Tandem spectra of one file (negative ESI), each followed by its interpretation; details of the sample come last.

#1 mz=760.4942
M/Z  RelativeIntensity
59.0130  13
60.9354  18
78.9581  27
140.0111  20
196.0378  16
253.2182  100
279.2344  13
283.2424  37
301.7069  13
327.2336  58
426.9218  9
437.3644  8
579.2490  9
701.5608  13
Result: Level 3: PE 16:1_22:6 | C43H72NO8P | [M-H]-. Eluted at 9.0 min.
Peak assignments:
437.3644 C27H49O4-
327.2336 C22H31O2-
279.2344 C18H31O2-
253.2182 C16H29O2-
196.0378 C9H8O5-•
140.0111 C6H4O4-•

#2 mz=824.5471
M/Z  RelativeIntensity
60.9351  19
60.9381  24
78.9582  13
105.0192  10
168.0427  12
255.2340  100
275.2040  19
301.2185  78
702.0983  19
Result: Ion formula C45H79NO10P-; adduct and structure open. Class: Glycerophospholipids. Eluted at 9.5 min.
Peak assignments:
301.2185 C20H29O2-
255.2340 C16H31O2-
168.0427 C8H8O4-•
105.0192 C3H5O4-

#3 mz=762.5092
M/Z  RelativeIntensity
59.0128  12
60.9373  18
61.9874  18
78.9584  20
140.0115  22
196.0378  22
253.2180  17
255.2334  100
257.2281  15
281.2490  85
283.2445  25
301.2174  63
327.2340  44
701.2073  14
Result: phosphatidylethanolamine; PE 38:6; C43H74NO8P; [M-H]-. Eluted at 9.7 min.
Peak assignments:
327.2340 C22H31O2-
301.2174 C20H29O2-
283.2445 C21H31-
281.2490 C18H33O2-
257.2281 C19H29-
255.2334 C16H31O2-
253.2180 C16H29O2-
196.0378 C9H8O5-•
140.0115 C2H7NO4P-
78.9584 O3P-

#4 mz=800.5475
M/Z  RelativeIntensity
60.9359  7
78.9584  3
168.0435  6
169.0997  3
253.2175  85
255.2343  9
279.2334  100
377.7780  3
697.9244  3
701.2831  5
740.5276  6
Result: [M+HCOO]- of PC 16:1_18:2, C42H78NO8P (rule-based lipid annotation). Eluted at 9.2 min.
Peak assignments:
740.5276 C41H75NO8P-
279.2334 C18H31O2-
255.2343 C16H31O2-
253.2175 C16H29O2-
168.0435 C4H11NO4P-

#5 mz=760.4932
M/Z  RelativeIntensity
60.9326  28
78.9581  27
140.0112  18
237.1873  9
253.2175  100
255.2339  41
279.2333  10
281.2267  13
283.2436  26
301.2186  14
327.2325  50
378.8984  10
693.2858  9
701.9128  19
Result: PE 16:1_22:6, C43H72NO8P, [M-H]-; phosphatidylethanolamine by its class-specific fragments. Chain lengths come from the fragments; sn-positions and double-bond positions are open. Eluted at 9.3 min.
Peak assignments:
327.2325 C15H36O5P-
301.2186 C20H29O2-
283.2436 C21H31-
281.2267 C14H34O3P-
279.2333 C18H31O2-
255.2339 C16H31O2-
253.2175 C16H29O2-
237.1873 C15H25O2-
140.0112 C6H4O4-•

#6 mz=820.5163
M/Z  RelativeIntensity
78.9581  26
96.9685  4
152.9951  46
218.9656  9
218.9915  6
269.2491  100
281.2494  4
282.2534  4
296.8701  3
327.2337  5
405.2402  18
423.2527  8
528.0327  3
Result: Ion formula C45H75NO10P-; adduct and structure open. Class: Glycerophospholipids. Eluted at 9.6 min.
Peak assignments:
423.2527 C20H40O7P-
327.2337 C22H31O2-
269.2491 C17H33O2-
218.9915 C3H8O9P-

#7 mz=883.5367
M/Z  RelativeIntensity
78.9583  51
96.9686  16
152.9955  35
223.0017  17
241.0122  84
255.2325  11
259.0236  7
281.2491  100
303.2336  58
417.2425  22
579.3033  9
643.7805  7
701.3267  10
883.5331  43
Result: Level 3: PI 18:1_20:4 | C47H81O13P | [M-H]-. Double-bond positions are not determined. Eluted at 9.2 min.
Peak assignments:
883.5331 precursor
417.2425 C21H38O6P-
303.2336 C20H31O2-
281.2491 C18H33O2-
259.0236 C6H12O9P-
241.0122 C6H10O8P-
223.0017 C6H8O7P-

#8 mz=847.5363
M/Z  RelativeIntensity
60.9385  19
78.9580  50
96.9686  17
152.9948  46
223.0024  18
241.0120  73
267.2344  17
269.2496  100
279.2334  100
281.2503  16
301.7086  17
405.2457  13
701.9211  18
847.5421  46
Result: Head-group and chain ions give phosphatidylinositol: PI 17:0_18:2, C44H81O13P, [M-H]-. Double-bond positions are not determined. Eluted at 9.8 min.
Peak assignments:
847.5421 precursor
405.2457 C27H33O3-
281.2503 C18H33O2-
279.2334 C18H31O2-
269.2496 C17H33O2-
267.2344 C17H31O2-
241.0120 C6H10O8P-
223.0024 C6H8O7P-

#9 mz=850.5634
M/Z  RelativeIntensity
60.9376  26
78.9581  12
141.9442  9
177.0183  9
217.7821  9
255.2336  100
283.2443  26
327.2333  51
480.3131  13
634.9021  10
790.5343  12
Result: Ion formula C47H81NO10P-; adduct and structure open. Class: Glycerophospholipids. Eluted at 9.8 min.
Peak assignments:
283.2443 C21H31-
255.2336 C16H31O2-
177.0183 C2H10O7P-

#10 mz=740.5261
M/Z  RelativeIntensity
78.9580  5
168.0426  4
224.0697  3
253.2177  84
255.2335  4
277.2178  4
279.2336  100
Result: Likely formula C41H76NO8P ([M-H]-, ion C41H75NO8P-). Class: Glycerophospholipids. Eluted at 9.2 min.
Ranked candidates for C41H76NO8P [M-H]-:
CCCCCC=CCC=CCCCCCCCC(=O)OCC(COP(=O)(O)OCCN(C)C)OC(=O)CCCCCCCC=CCCCCCC: 13%
CCCCCC=CCC=CCCCCCCCC(=O)OC(COC(=O)CCCCCCCC=CCCCCCC)COP(=O)(O)OCCN(C)C: 5%
none of these: 82%
Peak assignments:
279.2336 C18H31O2-
277.2178 C18H29O2-
255.2335 C16H31O2-
253.2177 C16H29O2-

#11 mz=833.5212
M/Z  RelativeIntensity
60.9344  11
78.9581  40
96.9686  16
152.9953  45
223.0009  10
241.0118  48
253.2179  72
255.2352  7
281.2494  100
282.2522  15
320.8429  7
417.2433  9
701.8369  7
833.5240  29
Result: PI 16:1_18:1, C43H79O13P, [M-H]-; phosphatidylinositol by its class-specific fragments. Double-bond positions are not determined. Eluted at 9.2 min.
Peak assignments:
833.5240 precursor
417.2433 C21H38O6P-
281.2494 C18H33O2-
253.2179 C16H29O2-

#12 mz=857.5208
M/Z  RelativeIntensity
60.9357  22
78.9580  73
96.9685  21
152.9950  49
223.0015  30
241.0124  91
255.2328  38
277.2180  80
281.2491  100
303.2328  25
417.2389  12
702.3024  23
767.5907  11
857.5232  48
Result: Head-group and chain ions give phosphatidylinositol: PI 18:1_18:3, C45H79O13P, [M-H]-. Double-bond positions are not determined. Eluted at 9.0 min.
Peak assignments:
857.5232 precursor
281.2491 C18H33O2-
277.2180 C18H29O2-
241.0124 C6H10O8P-
223.0015 C6H8O7P-

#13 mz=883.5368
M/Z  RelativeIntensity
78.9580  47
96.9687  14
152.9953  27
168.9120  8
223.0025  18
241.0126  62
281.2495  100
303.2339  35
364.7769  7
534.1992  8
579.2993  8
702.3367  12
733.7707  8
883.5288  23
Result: phosphatidylinositol; PI 18:1_20:4; C47H81O13P; [M-H]-. Eluted at 9.4 min.
Peak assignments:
883.5288 precursor
303.2339 C20H31O2-
281.2495 C18H33O2-
241.0126 C6H10O8P-
223.0025 C6H8O7P-

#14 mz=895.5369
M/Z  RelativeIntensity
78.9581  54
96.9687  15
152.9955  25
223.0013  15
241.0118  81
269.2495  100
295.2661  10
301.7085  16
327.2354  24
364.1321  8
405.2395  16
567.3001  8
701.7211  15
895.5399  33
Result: Fragments are those of a phosphatidylinositol. Mass fits PI 17:0_22:6, C48H81O13P, as [M-H]-. Chain lengths come from the fragments; sn-positions and double-bond positions are open. Eluted at 9.2 min.
Peak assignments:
895.5399 precursor
327.2354 C22H31O2-
295.2661 C19H35O2-
269.2495 C17H33O2-
223.0013 C6H8O7P-
152.9955 C3H6O5P-

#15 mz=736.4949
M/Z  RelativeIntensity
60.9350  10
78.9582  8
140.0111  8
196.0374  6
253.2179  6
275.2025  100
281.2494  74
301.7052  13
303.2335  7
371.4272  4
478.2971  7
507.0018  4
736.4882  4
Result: Lipid: PE 18:1_18:4 (C41H72NO8P, [M-H]-). Double-bond positions are not determined. Eluted at 9.3 min.
Peak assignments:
736.4882 precursor
478.2971 C23H45NO7P-
303.2335 C20H31O2-
281.2494 C18H33O2-
275.2025 C18H27O2-
253.2179 C16H29O2-

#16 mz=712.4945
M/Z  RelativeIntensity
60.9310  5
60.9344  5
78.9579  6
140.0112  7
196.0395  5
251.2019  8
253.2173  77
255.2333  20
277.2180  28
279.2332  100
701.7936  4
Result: Fragments are those of a phosphatidylethanolamine. Mass fits PE 16:1_18:2, C39H72NO8P, as [M-H]-. Eluted at 9.4 min.
Peak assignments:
279.2332 C18H31O2-
277.2180 C18H29O2-
255.2333 C16H31O2-
253.2173 C16H29O2-
251.2019 C16H27O2-
196.0395 C5H11NO5P-

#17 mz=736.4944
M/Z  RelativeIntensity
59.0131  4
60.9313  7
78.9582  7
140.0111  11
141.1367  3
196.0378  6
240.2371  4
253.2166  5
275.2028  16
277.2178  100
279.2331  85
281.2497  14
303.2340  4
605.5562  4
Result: [M-H]- of PE 18:2_18:3, C41H72NO8P (rule-based lipid annotation). Chain lengths come from the fragments; sn-positions and double-bond positions are open. Eluted at 9.1 min.
Peak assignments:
303.2340 C20H31O2-
281.2497 C18H33O2-
279.2331 C18H31O2-
277.2178 C18H29O2-
275.2028 C18H27O2-

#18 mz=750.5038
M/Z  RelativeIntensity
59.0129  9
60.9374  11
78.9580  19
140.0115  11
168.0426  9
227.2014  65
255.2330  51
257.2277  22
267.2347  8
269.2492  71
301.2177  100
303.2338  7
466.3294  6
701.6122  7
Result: Likely formula C42H74NO8P ([M-H]-, ion C42H73NO8P-). Eluted at 9.8 min.
Peak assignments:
303.2338 C20H31O2-
301.2177 C20H29O2-
269.2492 C17H33O2-
267.2347 C17H31O2-
257.2277 C19H29-
255.2330 C16H31O2-
140.0115 C2H7NO4P-

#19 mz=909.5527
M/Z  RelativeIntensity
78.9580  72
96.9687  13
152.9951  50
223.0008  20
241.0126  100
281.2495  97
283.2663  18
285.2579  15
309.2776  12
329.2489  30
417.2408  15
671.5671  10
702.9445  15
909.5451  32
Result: Head-group and chain ions give phosphatidylinositol: PI 18:1_22:5, C49H83O13P, [M-H]-. Chain lengths come from the fragments; sn-positions and double-bond positions are open. Eluted at 9.6 min.
Peak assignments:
909.5451 precursor
671.5671 C43H75O5-
329.2489 C22H33O2-
283.2663 C18H35O2-
281.2495 C18H33O2-
241.0126 C6H10O8P-

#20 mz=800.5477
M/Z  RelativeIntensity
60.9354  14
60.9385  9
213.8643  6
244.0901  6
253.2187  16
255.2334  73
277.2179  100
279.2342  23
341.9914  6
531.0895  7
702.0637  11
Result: Likely formula C42H78NO8P ([M+HCOO]-, ion C43H79NO10P-). Class: Glycerophospholipids. Eluted at 9.6 min.
Peak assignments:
279.2342 C18H31O2-
277.2179 C18H29O2-
255.2334 C16H31O2-
253.2187 C16H29O2-

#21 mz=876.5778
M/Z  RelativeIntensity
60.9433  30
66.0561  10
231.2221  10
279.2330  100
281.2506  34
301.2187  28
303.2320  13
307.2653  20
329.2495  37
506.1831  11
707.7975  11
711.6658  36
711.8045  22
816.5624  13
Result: PC 40:7, C48H82NO8P, [M+HCOO]-; phosphatidylcholine by its class-specific fragments. Sum composition; the individual chains are not resolved. Eluted at 9.5 min.
Peak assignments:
329.2495 C22H33O2-
307.2653 C20H35O2-
301.2187 C20H29O2-
281.2506 C18H33O2-
279.2330 C18H31O2-

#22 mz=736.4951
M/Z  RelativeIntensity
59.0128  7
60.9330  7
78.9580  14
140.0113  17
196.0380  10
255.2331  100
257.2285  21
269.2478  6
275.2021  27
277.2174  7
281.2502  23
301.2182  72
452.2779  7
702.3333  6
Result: PE 16:0_20:5, C41H72NO8P, [M-H]-; phosphatidylethanolamine by its class-specific fragments. Eluted at 9.7 min.
Peak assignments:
301.2182 C20H29O2-
281.2502 C18H33O2-
277.2174 C18H29O2-
275.2021 C18H27O2-
257.2285 C19H29-
255.2331 C16H31O2-
196.0380 C5H11NO5P-
140.0113 C6H4O4-•

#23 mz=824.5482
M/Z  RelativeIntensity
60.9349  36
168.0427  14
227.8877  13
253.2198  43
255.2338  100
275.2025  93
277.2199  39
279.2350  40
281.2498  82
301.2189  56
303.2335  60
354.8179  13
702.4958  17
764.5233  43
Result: Fragments are those of a phosphatidylcholine. Mass fits PC 36:5, C44H78NO8P, as [M+HCOO]-. Sum composition; the individual chains are not resolved. Eluted at 9.1 min.
Peak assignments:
303.2335 C20H31O2-
301.2189 C20H29O2-
281.2498 C18H33O2-
279.2350 C18H31O2-
275.2025 C18H27O2-
255.2338 C16H31O2-
168.0427 C8H8O4-•

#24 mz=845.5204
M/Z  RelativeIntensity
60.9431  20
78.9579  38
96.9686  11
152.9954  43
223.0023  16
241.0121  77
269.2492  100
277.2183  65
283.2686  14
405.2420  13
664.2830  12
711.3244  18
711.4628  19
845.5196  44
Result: [M-H]- of PI 17:0_18:3, C44H79O13P (rule-based lipid annotation). Double-bond positions are not determined. Eluted at 9.3 min.
Peak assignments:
845.5196 precursor
711.4628 C39H68O9P-
405.2420 C20H38O6P-
277.2183 C18H29O2-
269.2492 C17H33O2-
241.0121 C6H10O8P-
223.0023 C6H8O7P-

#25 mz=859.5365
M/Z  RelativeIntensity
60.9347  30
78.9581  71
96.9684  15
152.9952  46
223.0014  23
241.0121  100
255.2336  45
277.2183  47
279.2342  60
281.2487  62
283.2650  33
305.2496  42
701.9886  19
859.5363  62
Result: PI 36:3, C45H81O13P, [M-H]-; phosphatidylinositol by its class-specific fragments. Sum composition; the individual chains are not resolved. Eluted at 9.6 min.
Peak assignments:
859.5363 precursor
305.2496 C20H33O2-
283.2650 C18H35O2-
281.2487 C18H33O2-
279.2342 C18H31O2-
277.2183 C18H29O2-
255.2336 C16H31O2-
241.0121 C6H10O8P-
223.0014 C6H8O7P-

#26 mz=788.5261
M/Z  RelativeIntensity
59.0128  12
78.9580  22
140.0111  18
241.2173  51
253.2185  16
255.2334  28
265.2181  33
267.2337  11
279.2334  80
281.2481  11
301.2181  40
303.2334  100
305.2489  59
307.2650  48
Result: PE 40:7, C45H76NO8P, [M-H]-; phosphatidylethanolamine by its class-specific fragments. Eluted at 9.6 min.
Peak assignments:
307.2650 C20H35O2-
305.2489 C20H33O2-
303.2334 C20H31O2-
301.2181 C20H29O2-
279.2334 C18H31O2-
267.2337 C17H31O2-
265.2181 C17H29O2-
255.2334 C16H31O2-
253.2185 C16H29O2-
241.2173 C15H29O2-
140.0111 C6H4O4-•

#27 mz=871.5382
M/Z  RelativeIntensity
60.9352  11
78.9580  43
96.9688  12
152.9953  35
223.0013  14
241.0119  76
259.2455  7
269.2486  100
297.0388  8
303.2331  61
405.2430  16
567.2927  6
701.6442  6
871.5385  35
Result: Head-group and chain ions give phosphatidylinositol: PI 17:0_20:4, C46H81O13P, [M-H]-. Chain lengths come from the fragments; sn-positions and double-bond positions are open. Eluted at 9.5 min.
Peak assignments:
871.5385 precursor
405.2430 C20H38O6P-
303.2331 C20H31O2-
297.0388 C9H14O9P-
269.2486 C17H33O2-
241.0119 C6H10O8P-
223.0013 C6H8O7P-

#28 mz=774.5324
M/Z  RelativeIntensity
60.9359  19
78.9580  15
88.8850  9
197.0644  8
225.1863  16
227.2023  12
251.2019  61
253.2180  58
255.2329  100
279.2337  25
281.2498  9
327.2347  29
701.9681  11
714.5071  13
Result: phosphatidylcholine; PC 32:2; C40H76NO8P; [M+HCOO]-. Eluted at 9.2 min.
Peak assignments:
327.2347 C22H31O2-
281.2498 C18H33O2-
279.2337 C18H31O2-
253.2180 C16H29O2-
251.2019 C16H27O2-
227.2023 C14H27O2-
225.1863 C14H25O2-

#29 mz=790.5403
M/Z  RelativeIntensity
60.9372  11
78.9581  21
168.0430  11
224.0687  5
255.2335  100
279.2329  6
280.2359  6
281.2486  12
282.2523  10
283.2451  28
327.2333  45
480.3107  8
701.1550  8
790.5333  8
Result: Likely formula C45H78NO8P ([M-H]-, ion C45H77NO8P-). Eluted at 9.8 min.
Ranked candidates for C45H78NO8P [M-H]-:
PE-NMe2(16:0/22:6(4Z,7Z,10Z,13Z,16Z,19Z)), CCC=CCC=CCC=CCC=CCC=CCC=CCCC(=O)OC(COC(=O)CCCCCCCCCCCCCCC)COP(=O)(O)OCCN(C)C: 22%
PE-NMe2(22:6(4Z,7Z,10Z,13Z,16Z,19Z)/16:0), CCC=CCC=CCC=CCC=CCC=CCC=CCCC(=O)OCC(COP(=O)(O)OCCN(C)C)OC(=O)CCCCCCCCCCCCCCC: 17%
none of these: 61%
Peak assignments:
790.5333 precursor
480.3107 C23H47NO7P-
283.2451 C21H31-
281.2486 C18H33O2-
279.2329 C18H31O2-
255.2335 C16H31O2-
168.0430 C4H11NO4P-

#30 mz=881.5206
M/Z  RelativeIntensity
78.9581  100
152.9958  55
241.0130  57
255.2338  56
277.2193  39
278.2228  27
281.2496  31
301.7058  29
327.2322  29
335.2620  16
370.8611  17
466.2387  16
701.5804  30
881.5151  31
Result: Lipid: PI 16:0_22:6 (C47H79O13P, [M-H]-). Double-bond positions are not determined. Eluted at 9.2 min.
Peak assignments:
881.5151 precursor
466.2387 C28H34O6-•
335.2620 C21H35O3-
327.2322 C15H36O5P-
281.2496 C18H33O2-
277.2193 C18H29O2-
255.2338 C16H31O2-
241.0130 C6H10O8P-
152.9958 C3H6O5P-

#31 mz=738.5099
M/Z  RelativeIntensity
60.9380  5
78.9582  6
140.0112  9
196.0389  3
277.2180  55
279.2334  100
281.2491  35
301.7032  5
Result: PE 36:4, C41H74NO8P, [M-H]-; phosphatidylethanolamine by its class-specific fragments. Eluted at 9.6 min.
Peak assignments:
281.2491 C18H33O2-
279.2334 C18H31O2-
277.2180 C18H29O2-

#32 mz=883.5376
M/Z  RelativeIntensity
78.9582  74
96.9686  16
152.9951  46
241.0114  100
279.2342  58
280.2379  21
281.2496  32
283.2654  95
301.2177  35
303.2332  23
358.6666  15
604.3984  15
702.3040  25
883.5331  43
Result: Fragments are those of a phosphatidylinositol. Mass fits PI 38:5, C47H81O13P, as [M-H]-. Eluted at 9.7 min.
Peak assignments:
883.5331 precursor
303.2332 C20H31O2-
301.2177 C20H29O2-
283.2654 C18H35O2-
281.2496 C18H33O2-
279.2342 C18H31O2-

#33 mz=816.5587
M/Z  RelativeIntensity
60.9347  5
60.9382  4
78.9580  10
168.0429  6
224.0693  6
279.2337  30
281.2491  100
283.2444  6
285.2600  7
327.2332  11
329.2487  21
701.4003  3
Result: Ion formula C47H79NO8P-; adduct and structure open. This ion alone may not settle the call. Eluted at 9.5 min.
Peak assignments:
329.2487 C22H33O2-
285.2600 C21H33-
283.2444 C21H31-
281.2491 C18H33O2-
279.2337 C18H31O2-
224.0693 C7H15NO5P-
168.0429 C4H11NO4P-

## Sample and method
Organism or sample type: Danio rerio
MS platform: Thermo Q Exactive HF-X Orbitrap
Preparation in this study: Whole zebrafish (4 weeks) homogenized in MTBE/methanol/water; upper phase dried, reconstituted in IPA. Reversed-phase C18 UPLC, Q Exactive, positive/negative switching, data-dependent MS/MS; LipidSearch.
Sample: material: muscle; time: 4 weeks; method: reversed phase C18, positive/negative switching, lipidomics; genotype: tango2 mutant; chromatography: Reversed phase; ACQUITY UPLC BEH C18 (100 x 2.1mm,1.7um)
Title: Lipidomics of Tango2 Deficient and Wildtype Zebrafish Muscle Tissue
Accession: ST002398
